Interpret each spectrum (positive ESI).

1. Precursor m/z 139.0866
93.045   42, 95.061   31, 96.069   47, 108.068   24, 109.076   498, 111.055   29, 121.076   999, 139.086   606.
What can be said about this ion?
Ion C7H11N2O+, likely [M+H]+ of C7H10N2O; structure open. Confidence 0.93. Elutes at 7.5 min.
Fragment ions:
- 93.045 = C5H5N2+
- 109.076 = C6H9N2+
- 121.076 = C7H9N2+
- 139.086 = precursor
Chance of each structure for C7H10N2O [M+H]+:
- 30% 2-(3-methylpyrazin-2-yl)ethanol, Cc1nccnc1CCO
- 21% 2-(6-methylpyrazin-2-yl)ethanol, Cc1cncc(CCO)n1
- 5% 2-(5-methylpyrazin-2-yl)ethanol, Cc1cnc(CCO)cn1
- 3% 3-(2-methyl-1H-imidazol-5-yl)prop-2-en-1-ol, Cc1ncc(C=CCO)[nH]1
- 41% none of these

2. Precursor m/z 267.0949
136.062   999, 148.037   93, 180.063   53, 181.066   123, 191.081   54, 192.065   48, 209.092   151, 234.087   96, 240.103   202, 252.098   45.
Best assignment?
Ion C10H16N2NaO5+, likely [M+Na]+ of C10H16N2O5; structure open. Likely class: Carboxylic acids and derivatives. Another ion of the same compound would help confirm this. Confidence 0.90. Elutes at 6.8 min.
Fragment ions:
- 148.037 = C6H7NNaO2+
- 180.063 = C7H11NNaO3+
- 191.081 = C10H11N2O2+
- 192.065 = C10H10NO3+
- 209.092 = C10H13N2O3+

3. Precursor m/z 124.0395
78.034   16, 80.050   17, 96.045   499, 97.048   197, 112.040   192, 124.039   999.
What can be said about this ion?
Ion C6H6NO2+, likely [M+H]+ of C6H5NO2; structure open. Confidence 0.96. Elutes at 7.0 min.
Fragment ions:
- 96.045 = C5H6NO+
- 124.039 = precursor

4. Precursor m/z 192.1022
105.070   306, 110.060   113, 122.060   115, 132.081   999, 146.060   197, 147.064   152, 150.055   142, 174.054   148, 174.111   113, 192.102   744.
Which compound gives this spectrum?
Ion formula C11H14NO2+; adduct and structure open. Confidence 0.98. Elutes at 7.6 min.
Fragment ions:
- 105.070 = C8H9+
- 110.060 = C6H8NO+
- 122.060 = C7H8NO+
- 132.081 = C9H10N+
- 146.060 = C9H8NO+
- 150.055 = C8H8NO2+
- 192.102 = precursor

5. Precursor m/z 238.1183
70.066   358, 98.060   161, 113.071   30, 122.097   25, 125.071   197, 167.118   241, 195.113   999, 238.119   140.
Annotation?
Ion formula C11H16N3O3+; adduct and structure open. Confidence 0.91. Elutes at 6.9 min.
Fragment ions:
- 70.066 = C4H8N+
- 98.060 = C5H8NO+
- 125.071 = C6H9N2O+
- 167.118 = C9H15N2O+
- 195.113 = C10H15N2O2+
- 238.119 = precursor

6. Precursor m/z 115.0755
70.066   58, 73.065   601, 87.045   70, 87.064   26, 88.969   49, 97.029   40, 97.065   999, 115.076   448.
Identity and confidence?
Ion C6H11O2+, likely [M+H]+ of C6H10O2; structure open. Confidence 0.97. Elutes at 6.6 min.
Fragment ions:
- 73.065 = C4H9O+
- 87.045 = C4H7O2+
- 97.065 = C6H9O+
- 115.076 = precursor
Chance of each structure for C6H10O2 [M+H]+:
- 18% 5-Hexanolide, CC1CCCC(=O)O1
- 8% 3-hexenoic acid, CCC=CCC(=O)O
- 4% Hexane-2,5-dione, CC(=O)CCC(C)=O
- 3% 4-ethyl-4-methyloxetan-2-one, CCC1(C)CC(=O)O1
- 3% Gamma-Caprolactone, CCC1CCC(=O)O1
- 64% none of these

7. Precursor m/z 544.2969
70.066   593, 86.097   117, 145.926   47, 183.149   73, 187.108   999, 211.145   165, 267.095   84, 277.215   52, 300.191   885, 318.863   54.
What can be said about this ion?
Ion C24H42N5O9+, likely [M+H]+ of C24H41N5O9; structure open. Confidence 0.98. Elutes at 6.5 min.
Fragment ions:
- 70.066 = C4H8N+
- 86.097 = C5H12N+
- 183.149 = C10H19N2O+
- 187.108 = C8H15N2O3+
- 211.145 = C11H19N2O2+
- 267.095 = C7H15N4O7+
- 300.191 = C14H26N3O4+

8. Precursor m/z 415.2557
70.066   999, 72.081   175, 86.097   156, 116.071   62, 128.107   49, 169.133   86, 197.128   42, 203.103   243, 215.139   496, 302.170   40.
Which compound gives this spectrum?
Ion C19H35N4O6+, likely [M+H]+ of C19H34N4O6; structure open. Confidence 0.92. Elutes at 7.5 min.
Fragment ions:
- 70.066 = C4H8N+
- 72.081 = C4H10N+
- 86.097 = C5H12N+
- 116.071 = C5H10NO2+
- 128.107 = C7H14NO+
- 169.133 = C9H17N2O+
- 197.128 = C10H17N2O2+
- 203.103 = C8H15N2O4+
- 215.139 = C10H19N2O3+

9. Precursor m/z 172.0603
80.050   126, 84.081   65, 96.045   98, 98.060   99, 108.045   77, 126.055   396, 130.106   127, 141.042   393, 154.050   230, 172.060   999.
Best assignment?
Ion C7H10NO4+, likely [M+H]+ of C7H9NO4; structure open. Confidence 0.84. Elutes at 7.3 min.
Fragment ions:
- 80.050 = C5H6N+
- 84.081 = C5H10N+
- 96.045 = C5H6NO+
- 98.060 = C5H8NO+
- 108.045 = C6H6NO+
- 126.055 = C6H8NO2+
- 141.042 = C6H7NO3+•
- 154.050 = C7H8NO3+
- 172.060 = precursor

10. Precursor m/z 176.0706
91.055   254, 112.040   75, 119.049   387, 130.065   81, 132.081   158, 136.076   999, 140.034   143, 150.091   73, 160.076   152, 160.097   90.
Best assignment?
Ion formula C10H10NO2+; adduct and structure open. Confidence 0.98. Elutes at 6.5 min.
Fragment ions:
- 91.055 = C7H7+
- 112.040 = C5H6NO2+
- 119.049 = C8H7O+
- 130.065 = C9H8N+
- 132.081 = C9H10N+

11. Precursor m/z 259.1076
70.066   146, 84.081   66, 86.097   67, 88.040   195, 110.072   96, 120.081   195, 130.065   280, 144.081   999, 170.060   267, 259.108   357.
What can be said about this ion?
Ion formula C14H15N2O3+; adduct and structure open. Confidence 0.99. Elutes at 7.5 min.
Fragment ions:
- 70.066 = C4H8N+
- 84.081 = C5H10N+
- 88.040 = C3H6NO2+
- 120.081 = C8H10N+
- 130.065 = C9H8N+
- 144.081 = C10H10N+
- 170.060 = C11H8NO+
- 259.108 = precursor

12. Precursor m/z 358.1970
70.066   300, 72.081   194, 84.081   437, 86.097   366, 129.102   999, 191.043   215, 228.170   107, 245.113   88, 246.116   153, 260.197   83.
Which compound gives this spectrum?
Ion C16H28N3O6+, likely [M+H]+ of C16H27N3O6; structure open. Confidence 0.95. Elutes at 7.4 min.
Fragment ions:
- 70.066 = C4H8N+
- 72.081 = C4H10N+
- 84.081 = C5H10N+
- 86.097 = C5H12N+
- 129.102 = C6H13N2O+
- 228.170 = C11H22N3O2+
- 245.113 = C10H17N2O5+
- 260.197 = C12H26N3O3+
Chance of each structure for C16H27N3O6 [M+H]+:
- 8% Ile-Pro-Glu, CCC(C)C(N)C(=O)N1CCCC1C(=O)NC(CCC(=O)O)C(=O)O
- 4% Leu-Pro-Glu, CC(C)CC(N)C(=O)N1CCCC1C(=O)NC(CCC(=O)O)C(=O)O
- 88% none of these

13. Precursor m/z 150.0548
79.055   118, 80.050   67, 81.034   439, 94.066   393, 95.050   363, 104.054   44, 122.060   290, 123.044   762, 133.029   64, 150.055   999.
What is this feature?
Ion formula C8H8NO2+; adduct and structure open. Confidence 1.00. Elutes at 6.7 min.
Fragment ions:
- 79.055 = C6H7+
- 80.050 = C5H6N+
- 81.034 = C5H5O+
- 94.066 = C6H8N+
- 95.050 = C6H7O+
- 122.060 = C7H8NO+
- 123.044 = C7H7O2+
- 133.029 = C8H5O2+
- 150.055 = precursor

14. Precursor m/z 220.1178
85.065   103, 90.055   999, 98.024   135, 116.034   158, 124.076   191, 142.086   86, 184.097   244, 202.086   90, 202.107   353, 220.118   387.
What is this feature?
C9H17NO5, seen as [M+H]+. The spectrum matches pantothenic acid, CC(C)(CO)C(O)C(=O)NCCC(=O)O (MSI level 2). Class: Organooxygen compounds. Elutes at 6.6 min.
Fragment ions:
- 85.065 = C5H9O+
- 90.055 = C3H8NO2+
- 98.024 = C4H4NO2+
- 116.034 = C4H6NO3+ (*C(=O)NCCC(=O)O)
- 124.076 = C7H10NO+
- 142.086 = C7H12NO2+
- 184.097 = C9H14NO3+
- 202.107 = C9H16NO4+
- 220.118 = precursor

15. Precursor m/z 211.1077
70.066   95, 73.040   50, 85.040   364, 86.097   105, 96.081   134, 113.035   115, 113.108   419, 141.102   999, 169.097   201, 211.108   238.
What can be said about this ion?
Ion formula C10H15N2O3+; adduct and structure open. Likely class: Carboxylic acids and derivatives. Confidence 0.94. Elutes at 7.3 min.
Fragment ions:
- 70.066 = C4H8N+
- 73.040 = C2H5N2O+
- 85.040 = C3H5N2O+
- 86.097 = C5H12N+
- 96.081 = C6H10N+
- 113.035 = C4H5N2O2+
- 113.108 = C6H13N2+
- 141.102 = C7H13N2O+
- 169.097 = C8H13N2O2+
- 211.108 = precursor
Chance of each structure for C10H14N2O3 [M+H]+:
- 16% 1-acetyl-3-(2-methylpropylidene)piperazine-2,5-dione, CC(=O)N1CC(=O)NC(=CC(C)C)C1=O
- 84% none of these

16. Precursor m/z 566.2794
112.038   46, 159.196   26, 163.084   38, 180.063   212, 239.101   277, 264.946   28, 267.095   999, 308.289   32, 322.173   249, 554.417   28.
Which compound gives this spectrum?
Ion C24H41N5NaO9+, likely [M+Na]+ of C24H41N5O9; structure open. Another ion of the same compound would help confirm this. Confidence 0.91. Elutes at 6.5 min.
Fragment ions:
- 112.038 = C3H7NNaO2+
- 239.101 = C9H16N2NaO4+
- 267.095 = C10H16N2NaO5+

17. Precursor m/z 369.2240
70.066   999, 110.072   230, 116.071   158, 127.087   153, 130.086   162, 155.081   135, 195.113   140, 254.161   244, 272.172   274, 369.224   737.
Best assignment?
Ion C16H29N6O4+, likely [M+H]+ of C16H28N6O4; structure open. Likely class: Polypeptides. Confidence 0.97. Elutes at 7.4 min.
Fragment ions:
- 70.066 = C4H8N+
- 110.072 = C5H8N3+
- 116.071 = C5H10NO2+
- 127.087 = C6H11N2O+
- 130.086 = C6H12NO2+
- 155.081 = C7H11N2O2+
- 195.113 = C10H15N2O2+
- 254.161 = C11H20N5O2+
- 272.172 = C11H22N5O3+
- 369.224 = precursor

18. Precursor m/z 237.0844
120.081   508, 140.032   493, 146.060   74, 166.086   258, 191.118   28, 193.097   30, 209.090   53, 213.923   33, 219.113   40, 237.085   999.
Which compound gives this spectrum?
Ion formula C9H14N2NaO4+; adduct and structure open. Another ion of the same compound would help confirm this. Confidence 0.95. Elutes at 6.7 min.
Fragment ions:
- 120.081 = C8H10N+
- 140.032 = C4H7NNaO3+
- 146.060 = C9H8NO+
- 166.086 = C9H12NO2+
- 209.090 = C8H14N2NaO3+
- 237.085 = precursor

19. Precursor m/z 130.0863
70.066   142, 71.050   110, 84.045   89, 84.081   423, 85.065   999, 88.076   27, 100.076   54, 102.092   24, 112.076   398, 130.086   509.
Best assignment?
Ion C6H12NO2+, likely [M+H]+ of C6H11NO2; structure open. Confidence 0.85. Elutes at 6.5 min.
Fragment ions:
- 70.066 = C4H8N+
- 71.050 = C4H7O+
- 84.045 = C4H6NO+
- 84.081 = C5H10N+
- 85.065 = C5H9O+
- 100.076 = C5H10NO+
- 112.076 = C6H10NO+
- 130.086 = precursor

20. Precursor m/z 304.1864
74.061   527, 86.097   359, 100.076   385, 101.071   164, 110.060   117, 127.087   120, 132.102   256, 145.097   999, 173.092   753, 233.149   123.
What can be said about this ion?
Ion C13H26N3O5+, likely [M+H]+ of C13H25N3O5; structure open. Likely class: Polypeptides. Confidence 1.00. Elutes at 6.6 min.
Fragment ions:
- 74.061 = C3H8NO+
- 86.097 = C5H12N+
- 100.076 = C5H10NO+
- 101.071 = C4H9N2O+
- 110.060 = C6H8NO+
- 127.087 = C6H11N2O+
- 132.102 = C6H14NO2+
- 145.097 = C6H13N2O2+
- 173.092 = C7H13N2O3+
- 233.149 = C10H21N2O4+
Chance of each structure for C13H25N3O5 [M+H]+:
- 11% Ala-Thr-Leu, CC(C)CC(NC(=O)C(NC(=O)C(C)N)C(C)O)C(=O)O
- 6% Thr-Ala-Leu, CC(C)CC(NC(=O)C(C)NC(=O)C(N)C(C)O)C(=O)O
- 4% Ala-Thr-Ile, CCC(C)C(NC(=O)C(NC(=O)C(C)N)C(C)O)C(=O)O
- 79% none of these

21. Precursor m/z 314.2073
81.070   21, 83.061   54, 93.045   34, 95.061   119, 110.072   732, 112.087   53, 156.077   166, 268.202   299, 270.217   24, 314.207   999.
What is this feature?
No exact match. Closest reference: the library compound, CCCCCC(CC)NC(Cc1cnc[nH]1)C(=O)O ([M+H]+ 268.2020), shifted by +46.0055 (+CH2O2). (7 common, 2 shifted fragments) Formula C15H27N3O4, [M+H]+. Elutes at 6.8 min.
Fragment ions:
- 83.061 = C4H7N2+
- 93.045 = C5H5N2+
- 95.061 = C5H7N2+
- 110.072 = C5H8N3+
- 112.087 = C5H10N3+
- 156.077 = C6H10N3O2+
- 268.202 = C14H26N3O2+
- 270.217 = C14H28N3O2+
- 314.207 = precursor

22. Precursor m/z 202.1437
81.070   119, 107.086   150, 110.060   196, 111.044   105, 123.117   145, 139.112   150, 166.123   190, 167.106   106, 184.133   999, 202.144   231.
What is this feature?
Ion C10H20NO3+, likely [M+H]+ of C10H19NO3; structure open. Confidence 0.82. Elutes at 7.6 min.
Fragment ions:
- 81.070 = C6H9+
- 107.086 = C8H11+
- 110.060 = C6H8NO+
- 111.044 = C6H7O2+
- 123.117 = C9H15+
- 139.112 = C9H15O+
- 166.123 = C10H16NO+
- 167.106 = C10H15O2+
- 184.133 = C10H18NO2+
- 202.144 = precursor
Chance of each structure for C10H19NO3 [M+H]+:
- 22% 4-amino-5-oxodecanoic acid, CCCCCC(=O)C(N)CCC(=O)O
- 4% 8(S)-Amino-2(R)-methyl-7-oxononanoic acid, CC(N)C(=O)CCCCC(C)C(=O)O
- 74% none of these

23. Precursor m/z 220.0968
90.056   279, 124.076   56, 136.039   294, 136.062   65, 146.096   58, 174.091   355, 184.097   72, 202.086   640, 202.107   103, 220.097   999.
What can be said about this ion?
Ion formula C12H14NO3+; adduct and structure open. Confidence 1.00. Elutes at 7.0 min.
Fragment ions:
- 90.056 = C3H8NO2+
- 124.076 = C7H10NO+
- 136.039 = C7H6NO2+
- 146.096 = C10H12N+
- 174.091 = C11H12NO+
- 202.086 = C12H12NO2+
- 220.097 = precursor

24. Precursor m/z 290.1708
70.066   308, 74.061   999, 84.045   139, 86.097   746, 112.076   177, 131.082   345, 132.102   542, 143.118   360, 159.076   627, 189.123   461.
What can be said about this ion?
Ion C12H24N3O5+, likely [M+H]+ of C12H23N3O5; structure open. Likely class: Carboxylic acids and derivatives. Confidence 0.97. Elutes at 6.7 min.
Fragment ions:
- 70.066 = C4H8N+
- 74.061 = C3H8NO+
- 84.045 = C4H6NO+
- 86.097 = C5H12N+
- 112.076 = C6H10NO+
- 131.082 = C5H11N2O2+
- 132.102 = C6H14NO2+
- 143.118 = C7H15N2O+
- 159.076 = C6H11N2O3+
- 189.123 = C8H17N2O3+
Chance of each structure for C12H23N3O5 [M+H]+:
- 29% Thr-Gly-Leu, CC(C)CC(NC(=O)CNC(=O)C(N)C(C)O)C(=O)O
- 13% Thr-Gly-Ile, CCC(C)C(NC(=O)CNC(=O)C(N)C(C)O)C(=O)O
- 58% none of these

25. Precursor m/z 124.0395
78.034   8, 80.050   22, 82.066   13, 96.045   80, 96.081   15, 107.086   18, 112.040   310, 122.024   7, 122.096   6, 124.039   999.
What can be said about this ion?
Ion formula C6H6NO2+; adduct and structure open. Confidence 0.98. Elutes at 6.6 min.
Fragment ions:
- 80.050 = C5H6N+
- 96.045 = C5H6NO+
- 124.039 = precursor
Chance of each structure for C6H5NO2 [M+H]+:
- 10% 5-hydroxypyridine-2-carbaldehyde, O=Cc1ccc(O)cn1
- 4% 3-hydroxypyridine-2-carbaldehyde, O=Cc1ncccc1O
- 4% 4-oxo-1H-pyridine-2-carbaldehyde, O=Cc1cc(=O)cc[nH]1
- 4% [1,3]dioxolo[4,5-b]pyridine, c1cnc2c(c1)OCO2
- 78% none of these

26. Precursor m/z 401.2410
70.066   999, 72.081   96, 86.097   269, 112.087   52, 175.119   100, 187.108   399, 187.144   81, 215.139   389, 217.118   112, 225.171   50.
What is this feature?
Ion C18H33N4O6+, likely [M+H]+ of C18H32N4O6; structure open. Likely class: Polypeptides. Confidence 0.96. Elutes at 7.5 min.
Fragment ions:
- 70.066 = C4H8N+
- 72.081 = C4H10N+
- 86.097 = C5H12N+
- 112.087 = C5H10N3+
- 175.119 = C6H15N4O2+
- 187.108 = C8H15N2O3+
- 187.144 = C9H19N2O2+
- 215.139 = C10H19N2O3+
- 217.118 = C9H17N2O4+
- 225.171 = C11H21N4O+
Chance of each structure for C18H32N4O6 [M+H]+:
- 7% CC(C)CC(N)C(=O)NC(C(=O)N1CCCC1C(=O)NC(C)C(=O)O)C(C)O (in silico)
- 3% CCC(C)C(N)C(=O)NC(C(=O)N1CCCC1C(=O)NC(C)C(=O)O)C(C)O (in silico)
- 90% none of these

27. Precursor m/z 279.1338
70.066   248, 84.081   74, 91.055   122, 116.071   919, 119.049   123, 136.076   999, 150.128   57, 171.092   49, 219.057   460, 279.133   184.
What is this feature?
Level 2: tyrosyl-proline | C14H18N2O4 | [M+H]+ | NC(Cc1ccc(O)cc1)C(=O)N1CCCC1C(=O)O. Belongs to Organic acids and derivatives > Carboxylic acids and derivatives. Elutes at 6.9 min.
Fragment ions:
- 70.066 = C4H8N+ pyrrolinium (proline/pyrrolidine immonium)
- 91.055 = C7H7+ benzyl/tropylium
- 116.071 = C5H10NO2+ (*N1CCCC1C(=O)O)
- 119.049 = C8H7O+
- 136.076 = C8H10NO+ tyrosine immonium
- 279.133 = precursor

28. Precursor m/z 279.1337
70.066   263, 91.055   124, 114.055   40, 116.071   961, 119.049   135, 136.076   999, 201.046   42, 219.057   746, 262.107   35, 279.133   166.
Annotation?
Putatively tyrosyl-proline (C14H18N2O4, [M+H]+): NC(Cc1ccc(O)cc1)C(=O)N1CCCC1C(=O)O. Compound class: Organic acids and derivatives > Carboxylic acids and derivatives. Elutes at 6.5 min.
Fragment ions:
- 70.066 = C4H8N+ pyrrolinium (proline/pyrrolidine immonium)
- 91.055 = C7H7+ benzyl/tropylium
- 114.055 = C5H8NO2+ (*N1CCCC1C(=O)O)
- 116.071 = C5H10NO2+ (*N1CCCC1C(=O)O)
- 119.049 = C8H7O+
- 136.076 = C8H10NO+ tyrosine immonium
- 262.107 = C14H16NO4+
- 279.133 = precursor

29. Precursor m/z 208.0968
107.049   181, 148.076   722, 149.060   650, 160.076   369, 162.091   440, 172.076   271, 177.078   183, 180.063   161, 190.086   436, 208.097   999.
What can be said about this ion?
Ion C11H14NO3+, likely [M+H]+ of C11H13NO3; structure open. Confidence 0.97. Elutes at 7.3 min.
Fragment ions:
- 107.049 = C7H7O+
- 148.076 = C9H10NO+
- 149.060 = C9H9O2+
- 160.076 = C10H10NO+
- 162.091 = C10H12NO+
- 172.076 = C11H10NO+
- 177.078 = C10H11NO2+•
- 190.086 = C11H12NO2+
- 208.097 = precursor

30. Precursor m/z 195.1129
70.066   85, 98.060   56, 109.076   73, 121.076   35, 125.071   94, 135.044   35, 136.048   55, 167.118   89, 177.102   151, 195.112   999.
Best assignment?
Ion formula C10H15N2O2+; adduct and structure open. Confidence 0.97. Elutes at 7.1 min.
Fragment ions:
- 70.066 = C4H8N+
- 98.060 = C5H8NO+
- 109.076 = C6H9N2+
- 121.076 = C7H9N2+
- 125.071 = C6H9N2O+
- 135.044 = C8H7O2+
- 167.118 = C9H15N2O+
- 177.102 = C10H13N2O+
- 195.112 = precursor

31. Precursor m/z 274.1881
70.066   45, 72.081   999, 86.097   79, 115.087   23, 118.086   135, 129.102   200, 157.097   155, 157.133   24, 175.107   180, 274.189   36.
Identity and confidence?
Ion C11H24N5O3+, likely [M+H]+ of C11H23N5O3; structure open. Likely class: Carboxylic acids and derivatives. Confidence 0.95. Elutes at 7.3 min.
Fragment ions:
- 70.066 = C4H8N+
- 72.081 = C4H10N+
- 86.097 = C5H12N+
- 118.086 = C5H12NO2+
- 129.102 = C6H13N2O+
- 157.097 = C7H13N2O2+
- 175.107 = C7H15N2O3+
- 274.189 = precursor

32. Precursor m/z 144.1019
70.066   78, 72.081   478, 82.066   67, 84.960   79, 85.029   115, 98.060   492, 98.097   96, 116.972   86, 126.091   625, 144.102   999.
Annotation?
Ion formula C7H14NO2+; adduct and structure open. Confidence 1.00. Elutes at 6.9 min.
Fragment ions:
- 70.066 = C4H8N+
- 72.081 = C4H10N+
- 82.066 = C5H8N+
- 85.029 = C4H5O2+
- 98.060 = C5H8NO+
- 98.097 = C6H12N+
- 126.091 = C7H12NO+
- 144.102 = precursor

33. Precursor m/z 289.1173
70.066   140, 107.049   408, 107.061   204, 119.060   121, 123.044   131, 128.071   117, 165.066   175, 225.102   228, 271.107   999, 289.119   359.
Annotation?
Ion C15H17N2O4+, likely [M+H]+ of C15H16N2O4; structure open. Likely class: Carboxylic acids and derivatives. Confidence 0.95. Elutes at 7.5 min.
Fragment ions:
- 70.066 = C4H8N+
- 107.049 = C7H7O+
- 107.061 = C6H7N2+
- 119.060 = C7H7N2+
- 123.044 = C7H7O2+
- 128.071 = C6H10NO2+
- 165.066 = C8H9N2O2+
- 225.102 = C14H13N2O+
- 271.107 = C15H15N2O3+
- 289.119 = precursor

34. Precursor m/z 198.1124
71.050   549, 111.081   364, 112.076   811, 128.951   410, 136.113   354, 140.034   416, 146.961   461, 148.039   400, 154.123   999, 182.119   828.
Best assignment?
Ion formula C10H16NO3+; adduct and structure open. Confidence 1.00. Elutes at 6.4 min.
Fragment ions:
- 71.050 = C4H7O+
- 111.081 = C7H11O+
- 112.076 = C6H10NO+
- 136.113 = C9H14N+
- 140.034 = C6H6NO3+
- 154.123 = C9H16NO+

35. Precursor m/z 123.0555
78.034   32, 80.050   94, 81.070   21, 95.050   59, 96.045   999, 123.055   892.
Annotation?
Ion formula C6H7N2O+; adduct and structure open. Likely class: Pyridines and derivatives. Confidence 1.00. Elutes at 6.9 min.
Fragment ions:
- 80.050 = C5H6N+
- 96.045 = C5H6NO+
- 123.055 = precursor

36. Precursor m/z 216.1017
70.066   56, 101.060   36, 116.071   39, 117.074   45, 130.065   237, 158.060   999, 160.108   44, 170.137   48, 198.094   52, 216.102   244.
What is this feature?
Ion C13H14NO2+, likely [M+H]+ of C13H13NO2; structure open. Confidence 0.95. Elutes at 7.0 min.
Fragment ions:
- 70.066 = C4H8N+
- 130.065 = C9H8N+
- 158.060 = C10H8NO+
- 216.102 = precursor

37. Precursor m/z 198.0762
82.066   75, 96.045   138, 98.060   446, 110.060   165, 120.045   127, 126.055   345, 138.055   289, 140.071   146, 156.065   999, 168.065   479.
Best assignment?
Level 3: related to the [M+H-2H2O]+ ion of N-acetylglucosamine, CC(O)=NC1C(O)OC(CO)C(O)C1O, with +C (+12.0000 Da). (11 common, 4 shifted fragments) Ion formula C9H12NO4+. The formula is firmer than the structure. Elutes at 7.5 min.
Fragment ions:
- 82.066 = C5H8N+
- 96.045 = C5H6NO+
- 98.060 = C5H8NO+
- 110.060 = C6H8NO+
- 120.045 = C7H6NO+
- 126.055 = C6H8NO2+
- 138.055 = C7H8NO2+
- 156.065 = C7H10NO3+
- 168.065 = C8H10NO3+

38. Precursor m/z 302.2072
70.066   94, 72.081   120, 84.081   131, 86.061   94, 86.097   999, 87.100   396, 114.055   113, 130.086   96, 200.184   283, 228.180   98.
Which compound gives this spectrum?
Ion C14H28N3O4+, likely [M+H]+ of C14H27N3O4; structure open. Confidence 0.96. Elutes at 7.1 min.
Fragment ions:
- 70.066 = C4H8N+
- 72.081 = C4H10N+
- 84.081 = C5H10N+
- 86.061 = C4H8NO+
- 86.097 = C5H12N+
- 114.055 = C5H8NO2+
- 130.086 = C6H12NO2+

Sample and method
Instrument: Q Exactive
Preparation in this study: Agar plate cultures extracted with ethyl acetate, dried, redissolved in methanol; Vanquish UHPLC, C18 column, water/acetonitrile with formic acid gradient, Q Exactive Orbitrap, mixed polarity mode.
Study design: Streptomyces sp. 11-1-2, a potato scab pathogen, was cultured on two nutrient-rich agar media to profile its specialized metabolites, including the phytotoxins nigericin and geldanamycin. Extracts from strain cultures were compared with medium-only controls.
Run type: medium control
Medium: modified maltose-yeast extract-malt extract agar
Project: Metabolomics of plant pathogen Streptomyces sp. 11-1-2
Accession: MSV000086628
